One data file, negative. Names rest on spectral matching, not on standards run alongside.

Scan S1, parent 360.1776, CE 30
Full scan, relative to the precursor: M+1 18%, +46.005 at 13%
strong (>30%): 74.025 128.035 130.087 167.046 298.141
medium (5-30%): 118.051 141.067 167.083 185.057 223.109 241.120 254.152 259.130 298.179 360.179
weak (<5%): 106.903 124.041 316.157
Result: Likely formula C15H27N3O7 ([M-H]-, ion C15H26N3O7-). (p = 1.00). tR 157 s.
Peak assignments: 74.025 = C2H4NO2-; 118.051 = C4H8NO3-; 128.035 = C5H6NO3-; 130.087 = C6H12NO2-; 141.067 = C6H9N2O2-; 167.046 = C7H7N2O3-; 167.083 = C8H11N2O2-; 185.057 = C7H9N2O4-; 223.109 = C11H15N2O3-; 241.120 = C11H17N2O4-; 254.152 = C14H22O4-•; 259.130 = C11H19N2O5-; 298.141 = C13H20N3O5- (C2H6O2 lost); 360.179 = precursor

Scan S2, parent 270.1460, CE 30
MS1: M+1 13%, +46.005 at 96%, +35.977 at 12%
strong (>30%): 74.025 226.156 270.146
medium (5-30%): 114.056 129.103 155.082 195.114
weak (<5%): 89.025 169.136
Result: Composition C12H20N3O4-; not identified further. (p = 1.00). tR 163 s.
Peak assignments: 74.025 = C2H4NO2-; 114.056 = C5H8NO2-; 129.103 = C6H13N2O-; 155.082 = C7H11N2O2-; 195.114 = C10H15N2O2- (C2H5NO2 lost); 226.156 = C11H20N3O2- (CO2 lost); 270.146 = precursor

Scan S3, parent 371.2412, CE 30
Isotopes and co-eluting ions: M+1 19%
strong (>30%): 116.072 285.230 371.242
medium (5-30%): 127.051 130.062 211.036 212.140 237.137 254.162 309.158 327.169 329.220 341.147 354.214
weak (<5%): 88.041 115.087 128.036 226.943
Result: Composition C16H31N6O4-; not identified further. (p = 0.99). tR 165 s.
Peak assignments: 88.041 = C3H6NO2-; 116.072 = C5H10NO2-; 127.051 = C5H7N2O2-; 130.062 = C4H8N3O2-; 212.140 = C10H18N3O2-; 237.137 = C11H17N4O2-; 254.162 = C11H20N5O2-; 285.230 = C14H29N4O2- (C2H2N2O2 lost); 329.220 = C15H29N4O4- (CH2N2 lost); 354.214 = C16H28N5O4- (NH3 lost); 371.242 = precursor

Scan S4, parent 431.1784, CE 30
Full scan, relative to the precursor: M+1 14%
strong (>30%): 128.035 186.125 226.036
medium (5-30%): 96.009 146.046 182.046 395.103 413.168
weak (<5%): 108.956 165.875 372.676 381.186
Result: Composition C17H27N4O9-; not identified further. (p = 1.00). tR 158 s.
Peak assignments: 96.009 = C4H2NO2-; 128.035 = C5H6NO3-; 146.046 = C5H8NO4-; 182.046 = C8H8NO4-; 186.125 = C8H16N3O2-; 226.036 = C9H8NO6-; 413.168 = C17H25N4O8- (H2O lost)

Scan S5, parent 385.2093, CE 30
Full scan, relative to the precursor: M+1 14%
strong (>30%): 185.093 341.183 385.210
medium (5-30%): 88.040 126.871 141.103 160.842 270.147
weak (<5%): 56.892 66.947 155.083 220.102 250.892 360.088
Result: Likely formula C17H30N4O6 ([M-H]-, ion C17H29N4O6-). (p = 0.99). tR 155 s.
Candidates for C17H30N4O6 [M-H]-, with the chance of each: 0.14 CC(NC(=O)C1CCCN1C(=O)C(NC(=O)C(N)C(C)C)C(C)O)C(=O)O (in silico); 0.05 CC(NC(=O)C1CCCN1C(=O)C(NC(=O)C(N)C(C)O)C(C)C)C(=O)O (in silico); 0.81 not listed
Peak assignments: 88.040 = C3H6NO2-; 141.103 = C7H13N2O-; 155.083 = C7H11N2O2-; 185.093 = C8H13N2O3-; 341.183 = C15H25N4O5- (C2H4O lost); 385.210 = precursor

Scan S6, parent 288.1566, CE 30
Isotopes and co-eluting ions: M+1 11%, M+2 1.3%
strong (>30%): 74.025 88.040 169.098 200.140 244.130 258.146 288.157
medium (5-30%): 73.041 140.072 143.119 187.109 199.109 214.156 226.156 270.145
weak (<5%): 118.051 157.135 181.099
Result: Likely formula C12H23N3O5 ([M-H]-, ion C12H22N3O5-). (p = 1.00). tR 161 s.
Peak assignments: 73.041 = C2H5N2O-; 74.025 = C2H4NO2-; 88.040 = C3H6NO2-; 140.072 = C7H10NO2-; 143.119 = C7H15N2O-; 169.098 = C8H13N2O2-; 187.109 = C8H15N2O3-; 199.109 = C9H15N2O3- (C3H7NO2 lost); 200.140 = C9H18N3O2- (C3H4O3 lost); 214.156 = C10H20N3O2- (C2H2O3 lost); 226.156 = C11H20N3O2- (CH2O3 lost); 244.130 = C10H18N3O4- (C2H4O lost); 258.146 = C11H20N3O4- (CH2O lost); 270.145 = C12H20N3O4- (H2O lost); 288.157 = precursor

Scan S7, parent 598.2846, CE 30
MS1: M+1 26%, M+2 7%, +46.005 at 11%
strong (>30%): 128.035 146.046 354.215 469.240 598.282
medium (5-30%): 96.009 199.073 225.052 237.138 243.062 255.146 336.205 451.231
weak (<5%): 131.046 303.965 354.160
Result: Likely formula C25H41N7O10 ([M-H]-, ion C25H40N7O10-). Class: Peptidomimetics. (p = 0.99). tR 158 s.
Candidates for C25H41N7O10 [M-H]-, with the chance of each: 0.14 CC(C)C(NC(=O)C(CCCCN)NC(=O)C1CCC(=O)N1)C(=O)NC(CC(N)=O)C(=O)NC(CCC(=O)O)C(=O)O (in silico); 0.86 not listed
Peak assignments: 96.009 = C4H2NO2-; 128.035 = C5H6NO3-; 131.046 = C4H7N2O3-; 146.046 = C5H8NO4-; 225.052 = C9H9N2O5-; 243.062 = C9H11N2O6-; 336.205 = C18H28N2O4-•; 354.215 = C16H28N5O4-; 469.240 = C20H33N6O7-; 598.282 = precursor

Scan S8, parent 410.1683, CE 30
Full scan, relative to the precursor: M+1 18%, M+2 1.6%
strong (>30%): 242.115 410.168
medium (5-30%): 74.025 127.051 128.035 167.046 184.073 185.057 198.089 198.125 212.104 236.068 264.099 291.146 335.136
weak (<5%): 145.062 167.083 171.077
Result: Likely formula C17H25N5O7 ([M-H]-, ion C17H24N5O7-). (p = 0.98). tR 159 s.
Candidates for C17H25N5O7 [M-H]-, with the chance of each: 0.19 CC(NC(=O)C1CCCN1C(=O)CNC(=O)C1CCC(=O)N1)C(=O)NCC(=O)O (in silico); 0.81 not listed
Peak assignments: 74.025 = C2H4NO2-; 127.051 = C5H7N2O2-; 128.035 = C5H6NO3-; 145.062 = C5H9N2O3-; 167.046 = C7H7N2O3-; 167.083 = C8H11N2O2-; 171.077 = C7H11N2O3-; 184.073 = C7H10N3O3-; 185.057 = C7H9N2O4-; 198.089 = C8H12N3O3-; 198.125 = C9H16N3O2-; 212.104 = C9H14N3O3-; 236.068 = C10H10N3O4-; 242.115 = C10H16N3O4-; 264.099 = C12H14N3O4-; 291.146 = C14H19N4O3-; 335.136 = C15H19N4O5- (C2H5NO2 lost); 410.168 = precursor

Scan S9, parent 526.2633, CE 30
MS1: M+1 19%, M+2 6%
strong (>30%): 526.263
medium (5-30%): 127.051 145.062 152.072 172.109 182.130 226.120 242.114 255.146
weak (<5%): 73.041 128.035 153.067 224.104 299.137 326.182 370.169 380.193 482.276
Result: Likely formula C22H37N7O8 ([M-H]-, ion C22H36N7O8-). (p = 0.98). tR 161 s.
Peak assignments: 73.041 = C2H5N2O-; 127.051 = C5H7N2O2-; 128.035 = C5H6NO3-; 145.062 = C5H9N2O3-; 152.072 = C8H10NO2-; 153.067 = C7H9N2O2-; 172.109 = C7H14N3O2-; 182.130 = C9H16N3O-; 224.104 = C10H14N3O3-; 226.120 = C10H16N3O3-; 242.114 = C10H16N3O4-; 299.137 = C12H19N4O5-; 326.182 = C13H28NO8-; 370.169 = C10H24N7O8-; 380.193 = C17H26N5O5-; 526.263 = precursor

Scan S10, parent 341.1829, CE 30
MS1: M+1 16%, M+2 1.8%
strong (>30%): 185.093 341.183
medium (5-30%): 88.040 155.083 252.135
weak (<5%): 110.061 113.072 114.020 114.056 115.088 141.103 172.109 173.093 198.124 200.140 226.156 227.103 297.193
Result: Composition C15H25N4O5-; not identified further. Possibly formed in the source. (p = 1.00). tR 157 s.
Peak assignments: 88.040 = C3H6NO2-; 114.056 = C5H8NO2-; 115.088 = C5H11N2O-; 141.103 = C7H13N2O-; 155.083 = C7H11N2O2-; 185.093 = C8H13N2O3-; 252.135 = C12H18N3O3- (C3H7NO2 lost); 297.193 = C14H25N4O3- (CO2 lost); 341.183 = precursor

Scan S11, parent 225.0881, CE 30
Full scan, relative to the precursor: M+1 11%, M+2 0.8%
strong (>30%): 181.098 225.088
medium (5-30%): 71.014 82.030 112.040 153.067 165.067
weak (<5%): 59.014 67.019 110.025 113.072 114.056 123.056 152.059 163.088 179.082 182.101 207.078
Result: Composition C10H13N2O4-; not identified further. (p = 1.00). tR 153 s.
Peak assignments: 59.014 = C2H3O2-; 71.014 = C3H3O2-; 82.030 = C4H4NO-; 112.040 = C5H6NO2-; 113.072 = C5H9N2O-; 153.067 = C7H9N2O2- (C3H4O2 lost); 165.067 = C8H9N2O2- (C2H4O2 lost); 181.098 = C9H13N2O2- (CO2 lost); 207.078 = C10H11N2O3- (H2O lost); 225.088 = precursor

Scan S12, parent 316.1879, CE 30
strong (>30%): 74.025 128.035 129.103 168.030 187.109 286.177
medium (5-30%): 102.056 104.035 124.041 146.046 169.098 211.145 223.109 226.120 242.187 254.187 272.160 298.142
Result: Likely formula C14H27N3O5 ([M-H]-, ion C14H26N3O5-). (p = 0.98). tR 151 s.
Peak assignments: 74.025 = C2H4NO2-; 102.056 = C4H8NO2-; 104.035 = C3H6NO3-; 124.041 = C6H6NO2-; 128.035 = C5H6NO3-; 129.103 = C6H13N2O-; 146.046 = C5H8NO4-; 168.030 = C7H6NO4-; 169.098 = C8H13N2O2-; 187.109 = C8H15N2O3-; 211.145 = C11H19N2O2-; 223.109 = C11H15N2O3- (C3H11NO2 lost); 226.120 = C10H16N3O3- (C4H10O2 lost); 242.187 = C12H24N3O2- (C2H2O3 lost); 254.187 = C13H24N3O2- (CH2O3 lost); 286.177 = C13H24N3O4- (CH2O lost)

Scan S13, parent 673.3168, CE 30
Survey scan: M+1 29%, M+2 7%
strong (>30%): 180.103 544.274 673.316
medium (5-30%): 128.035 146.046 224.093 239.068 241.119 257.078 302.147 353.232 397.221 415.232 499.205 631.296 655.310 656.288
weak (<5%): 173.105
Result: Likely formula C27H46N8O12 ([M-H]-, ion C27H45N8O12-). (p = 0.96). tR 163 s.
Peak assignments: 128.035 = C5H6NO3-; 146.046 = C5H8NO4-; 173.105 = C6H13N4O2-; 180.103 = C10H14NO2-; 224.093 = C11H14NO4-; 239.068 = C11H7N6O-; 241.119 = C11H17N2O4-; 257.078 = C10H13N2O6-; 302.147 = C11H20N5O5-; 353.232 = C18H31N3O4-•; 397.221 = C17H29N6O5-; 415.232 = C17H31N6O6-; 499.205 = C21H31N4O10-; 544.274 = C22H38N7O9-; 631.296 = C26H43N6O12- (CH2N2 lost); 656.288 = C27H42N7O12- (NH3 lost); 673.316 = precursor

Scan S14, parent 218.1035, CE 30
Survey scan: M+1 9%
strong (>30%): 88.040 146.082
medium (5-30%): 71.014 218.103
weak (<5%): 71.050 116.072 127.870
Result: [M-H]-, C9H17NO5, CC(C)(CO)C(O)C(=O)NCCC(=O)O, pantothenic acid [level 2]. tR 162 s.
Peak assignments: 71.014 = C3H3O2-; 71.050 = C4H7O- from *C(C)(C)CO; 88.040 = C3H6NO2-; 116.072 = C5H10NO2-; 146.082 = C6H12NO3- from *NC(=O)C(O)C(C)(C)CO; 218.103 = precursor

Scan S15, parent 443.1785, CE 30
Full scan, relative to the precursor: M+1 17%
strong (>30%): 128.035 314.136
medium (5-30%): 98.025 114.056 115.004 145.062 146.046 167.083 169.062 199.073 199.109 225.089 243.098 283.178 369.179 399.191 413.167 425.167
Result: Likely formula C18H28N4O9 ([M-H]-, ion C18H27N4O9-). (p = 0.97). tR 165 s.
Peak assignments: 98.025 = C4H4NO2-; 114.056 = C5H8NO2-; 115.004 = C4H3O4-; 128.035 = C5H6NO3-; 145.062 = C5H9N2O3-; 146.046 = C5H8NO4-; 167.083 = C8H11N2O2-; 169.062 = C7H9N2O3-; 199.073 = C8H11N2O4-; 199.109 = C9H15N2O3-; 243.098 = C10H15N2O5-; 283.178 = C13H23N4O3-; 314.136 = C13H20N3O6-; 413.167 = C17H25N4O8- (CH2O lost); 425.167 = C18H25N4O8- (H2O lost)

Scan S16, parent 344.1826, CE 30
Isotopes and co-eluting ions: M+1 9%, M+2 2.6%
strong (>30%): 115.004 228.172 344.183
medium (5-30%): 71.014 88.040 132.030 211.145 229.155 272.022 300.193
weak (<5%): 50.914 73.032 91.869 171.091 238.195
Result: Composition C15H26N3O6-; not identified further. (p = 1.00). tR 158 s.
Peak assignments: 71.014 = C3H3O2-; 88.040 = C3H6NO2-; 115.004 = C4H3O4-; 132.030 = C4H6NO4-; 211.145 = C11H19N2O2-; 228.172 = C11H22N3O2-; 229.155 = C11H21N2O3-; 300.193 = C14H26N3O4- (CO2 lost); 344.183 = precursor

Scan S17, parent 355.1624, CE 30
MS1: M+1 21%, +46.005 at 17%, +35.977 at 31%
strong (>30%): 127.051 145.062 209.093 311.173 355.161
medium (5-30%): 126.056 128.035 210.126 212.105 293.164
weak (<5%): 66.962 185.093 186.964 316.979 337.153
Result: Composition C15H23N4O6-; not identified further. (p = 1.00). tR 152 s.
Peak assignments: 126.056 = C6H8NO2-; 127.051 = C5H7N2O2-; 128.035 = C5H6NO3-; 145.062 = C5H9N2O3-; 209.093 = C10H13N2O3-; 212.105 = C9H14N3O3-; 311.173 = C14H23N4O4- (CO2 lost); 355.161 = precursor

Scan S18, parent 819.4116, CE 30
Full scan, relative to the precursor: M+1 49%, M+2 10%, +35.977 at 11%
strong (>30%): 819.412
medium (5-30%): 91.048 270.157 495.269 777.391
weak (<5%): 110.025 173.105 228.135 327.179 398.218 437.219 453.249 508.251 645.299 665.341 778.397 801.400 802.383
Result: Likely formula C35H56N12O11 ([M-H]-, ion C35H55N12O11-). Class: Polypeptides. (p = 0.94). tR 164 s.
Peak assignments: 110.025 = C5H4NO2-; 173.105 = C6H13N4O2-; 228.135 = C10H18N3O3-; 270.157 = C11H20N5O3-; 327.179 = C13H23N6O4-; 398.218 = C20H32NO7-; 645.299 = C29H41N8O9-; 777.391 = C34H53N10O11- (CH2N2 lost); 801.400 = C35H53N12O10- (H2O lost); 802.383 = C35H52N11O11- (NH3 lost); 819.412 = precursor

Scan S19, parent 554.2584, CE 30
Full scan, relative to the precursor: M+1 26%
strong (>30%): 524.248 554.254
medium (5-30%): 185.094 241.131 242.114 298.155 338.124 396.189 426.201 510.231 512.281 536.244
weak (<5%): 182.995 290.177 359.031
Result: No annotation. tR 159 s.

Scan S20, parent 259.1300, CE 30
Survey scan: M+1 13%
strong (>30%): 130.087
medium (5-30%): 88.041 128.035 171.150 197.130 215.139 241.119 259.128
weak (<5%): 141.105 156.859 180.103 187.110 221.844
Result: Likely formula C11H20N2O5 ([M-H]-, ion C11H19N2O5-). (p = 1.00). tR 151 s.
Candidates for C11H20N2O5 [M-H]-, with the chance of each: 0.22 Glu-Leu, CC(C)CC(NC(=O)C(N)CCC(=O)O)C(=O)O; 0.11 glutamylisoleucine, CCC(C)C(NC(=O)C(N)CCC(=O)O)C(=O)O; 0.67 not listed
Peak assignments: 88.041 = C3H6NO2-; 128.035 = C5H6NO3-; 130.087 = C6H12NO2-; 171.150 = C9H19N2O- (C2O4 lost); 197.130 = C10H17N2O2- (CH2O3 lost); 215.139 = C10H19N2O3- (CO2 lost); 241.119 = C11H17N2O4- (H2O lost); 259.128 = precursor

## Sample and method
Organism: Lacticaseibacillus casei
Mass spectrometer: Thermo Orbitrap Exploris 120
Preparation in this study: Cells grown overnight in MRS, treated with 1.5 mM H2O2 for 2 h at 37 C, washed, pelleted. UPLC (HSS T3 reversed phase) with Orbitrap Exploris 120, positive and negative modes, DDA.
Sample metadata: genotype: evolved strain; medium: MRS; treatment: hydrogen peroxide oxidative stress; time: 2 hours; method: negative ion mode, reversed phase; dose: 1.5 mM; material: bacterial cells
Title: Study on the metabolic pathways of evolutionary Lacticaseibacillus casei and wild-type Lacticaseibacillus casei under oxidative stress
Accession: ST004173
